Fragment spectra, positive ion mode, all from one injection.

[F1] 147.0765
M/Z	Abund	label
60.0815	0.047
84.0449	1.000	C4H6NO+ loss of CH5NO2
84.0813	0.119
85.0483	0.031
87.0445	0.092
102.0553	0.161	C4H8NO2+ loss of CH3NO
122.0193	0.032
130.0499	0.313	C5H8NO3+ loss of NH3
130.0863	0.038
Assignment: C5H10N2O3, seen as [M+H]+. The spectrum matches Glutamine, N=C(O)CCC(N)C(=O)O (MSI level 2). Class: Organic acids and derivatives / Carboxylic acids and derivatives. Elutes at 1.4 min.

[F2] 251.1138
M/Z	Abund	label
69.0705	0.087	C5H9+
95.0860	0.030
97.0651	0.077	C6H9O+
118.0864	0.157	C5H12NO2+
126.0220	0.148
137.0458	1.000	C5H5N4O+
138.0498	0.044
251.1134	0.475	precursor
Assignment: The ion is best explained as C11H15N4O3+. Elutes at 1.4 min.

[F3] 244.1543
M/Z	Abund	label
55.0550	0.039
56.9655	0.055
57.0342	0.035
57.0706	0.031
60.0814	0.043	C3H10N+
67.0549	0.031
81.0703	0.033
83.0496	0.081	C5H7O+
84.0813	0.033
85.0288	1.000	C4H5O2+
93.0701	0.033
95.0859	0.035
98.9845	0.067
112.0507	0.818
181.9794	0.089
185.0807	0.136	C9H13O4+ loss of C3H9N
199.9903	0.056
244.1541	0.210	precursor
Assignment: [M+H]+ of CAR 5:1, C12H21NO4 (rule-based lipid annotation). Elutes at 1.4 min.

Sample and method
Species: Mus musculus
Mass spectrometer: Q Exactive
Study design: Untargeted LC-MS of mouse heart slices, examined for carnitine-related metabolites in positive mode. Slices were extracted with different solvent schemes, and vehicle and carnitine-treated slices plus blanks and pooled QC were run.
Latitude and longitude as deposited: 35.19 N, 97.44 W
Extract: methanol-water (1:1)
Method: C8 column, positive mode, Q Exactive
Material: heart slices
Study: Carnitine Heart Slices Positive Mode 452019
